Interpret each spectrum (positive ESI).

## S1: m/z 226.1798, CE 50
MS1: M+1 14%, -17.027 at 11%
55.0540  999 C4H7+;
57.0698  332 C4H9+;
67.0543  321 C5H7+;
69.0700  520 C5H9+;
81.0699  721 C6H9+;
83.0855  734 C6H11+;
93.0695  278 C7H9+;
94.8695  250;
95.0856  495 C7H11+;
97.1015  413 C7H13+;
107.0857  332 C8H11+;
111.0805  226 C7H11O+;
121.1013  408 C9H13+;
152.0709  725;
163.1484  439 C12H19+ loss of CH5NO2;
180.1749  640 C12H22N+ loss of CH2O2;
194.0816  465;
226.1808  480 precursor
Which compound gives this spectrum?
The ion is C13H24NO2+. Confidence 0.99. Elutes at 51 s.

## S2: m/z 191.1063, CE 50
59.0492  671 C3H7O+;
91.0537  192 C7H7+;
105.0703  246 C8H9+ loss of C4H6O2;
135.1172  452 C10H15+ loss of C2O2;
138.9442  156;
189.1250  142;
191.1059  999 precursor
What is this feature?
The ion is C12H15O2+. Possibly formed in the source. Confidence 0.94. Elutes at 52 s.

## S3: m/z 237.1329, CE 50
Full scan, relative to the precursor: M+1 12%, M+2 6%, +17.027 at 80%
59.0490  283 C3H7O+;
87.0439  999 C4H7O2+;
103.0387  51 C4H7O3+
What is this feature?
C10H21O6+; most likely C10H20O6 as [M+H]+. No structure assigned. Confidence 0.99. Elutes at 53 s.

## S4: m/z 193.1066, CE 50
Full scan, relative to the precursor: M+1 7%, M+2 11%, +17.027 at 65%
45.0334  381 C2H5O+;
59.0490  252 C3H7O+;
87.0439  999 C4H7O2+;
103.0386  523 C4H7O3+ loss of C4H10O2
What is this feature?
C8H17O5+; most likely C8H16O5 as [M+H]+. No structure assigned. Confidence 0.97. Elutes at 54 s.

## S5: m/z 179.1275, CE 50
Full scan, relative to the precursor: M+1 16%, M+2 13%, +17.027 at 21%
42.0339  162;
45.0334  999 C2H5O+;
59.0492  227 C3H7O+;
73.0649  345 C4H9O+;
81.0990  150;
89.0599  178 C4H9O2+ loss of C4H10O2;
106.0995  174
Which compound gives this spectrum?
C8H19O4+; most likely C8H18O4 as [M+H]+. No structure assigned. Class: Organooxygen compounds. Confidence 0.98. Elutes at 56 s.
Candidates for C8H18O4 [M+H]+, with the chance of each: 2-[2-(2-Ethoxyethoxy)ethoxy]ethanol, CCOCCOCCOCCO: 13%; 2-[2-(3-methoxypropoxy)ethoxy]ethanol, COCCCOCCOCCO (in silico): 3%; none of these: 84%

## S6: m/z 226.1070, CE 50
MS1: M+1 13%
55.0545  60 C4H7+;
59.0491  188 C3H7O+;
73.0082  71;
81.0702  67 C6H9+;
96.0809  212 C6H10N+;
103.0759  104 C5H11O2+;
106.0655  115 C7H8N+;
122.0967  64 C8H12N+;
134.0602  251 C8H8NO+ loss of C3H8O3;
148.0757  146 C9H10NO+ loss of C2H6O3;
152.0706  999 C8H10NO2+ loss of C3H6O2;
166.0861  131 C9H12NO2+ loss of C2H4O2;
194.0811  338 C10H12NO3+ loss of CH4O
What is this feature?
C11H16NO4+; most likely C11H15NO4 as [M+H]+. No structure assigned. Confidence 0.86. Elutes at 56 s.

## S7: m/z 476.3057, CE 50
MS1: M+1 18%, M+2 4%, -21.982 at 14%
55.8936  73;
89.0596  999 C4H9O2+;
115.0561  126;
133.0859  363 C6H13O3+;
444.2386  75
Identity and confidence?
decaethylene glycol, OCCOCCOCCOCCOCCOCCOCCOCCOCCOCCO; C20H42O11, [M+NH4]+. No standard was run. Confidence 0.90. Elutes at 58 s.
Candidates for C20H42O11 [M+NH4]+, with the chance of each: decaethylene glycol, OCCOCCOCCOCCOCCOCCOCCOCCOCCOCCO: 90%; none of these: 10%

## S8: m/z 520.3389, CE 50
86.0964  586 C5H12N+;
104.1072  564 C5H14NO+;
107.9908  380;
184.0734  999 C5H15NO4P+;
241.0485  372
Annotation?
The ion is C26H51NO7P+. Confidence 1.00. Elutes at 60 s.

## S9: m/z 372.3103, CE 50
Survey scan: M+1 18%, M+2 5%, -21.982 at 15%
54.0467  49;
60.0808  70 C3H10N+;
85.0283  999 C4H5O2+;
372.3121  164 precursor
Identity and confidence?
The ion is C21H42NO4+. Class: Fatty Acyls. Confidence 0.92. Elutes at 84 s.

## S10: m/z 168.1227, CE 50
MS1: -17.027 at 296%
42.0340  323 C2H4N+;
45.0335  999 C2H5O+;
54.9414  217;
89.0596  500 C4H9O2+ loss of C2H9NO2;
150.0554  268
Identity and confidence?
The ion is C6H18NO4+. Confidence 0.92. Elutes at 92 s.
Candidates for C6H14O4 [M+NH4]+, with the chance of each: Triethylene glycol, OCCOCCOCCO: 30%; none of these: 70%

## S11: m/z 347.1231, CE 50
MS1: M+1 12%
65.0387  226 C5H5+;
92.0493  503 C6H6N+;
138.0553  354 C7H8NO2+;
164.0699  212 C9H10NO2+;
166.0501  267 C8H8NO3+;
182.0808  225 C9H12NO3+;
198.0913  297 C13H12NO+;
213.1021  259 C13H13N2O+;
226.0861  416 C14H12NO2+;
241.0965  835 C14H13N2O2+;
259.1070  222 C14H15N2O3+ loss of C3H4O3;
268.0959  234 C16H14NO3+ loss of CH5NO3;
269.0935  236;
283.1081  297 C16H15N2O3+ loss of CH2O2 + H2O;
287.1028  434 C15H15N2O4+ loss of C2H4O2;
301.1175  335 C16H17N2O4+ loss of CH2O2;
319.1299  277;
347.1236  999 precursor
Which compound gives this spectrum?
C17H19N2O6+; most likely C17H18N2O6 as [M+H]+. No structure assigned. Confidence 0.79. Elutes at 93 s.

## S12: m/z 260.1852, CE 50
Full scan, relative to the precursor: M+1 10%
85.0283  999 C4H5O2+;
85.9983  56;
168.8058  47;
183.9045  53;
201.1123  62 C10H17O4+ loss of C3H9N;
260.1870  101 precursor
Best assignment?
The ion is C13H26NO4+. Confidence 0.92. Elutes at 94 s.

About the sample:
Mass spectrometer: Thermo Orbitrap Exploris 240
Sample: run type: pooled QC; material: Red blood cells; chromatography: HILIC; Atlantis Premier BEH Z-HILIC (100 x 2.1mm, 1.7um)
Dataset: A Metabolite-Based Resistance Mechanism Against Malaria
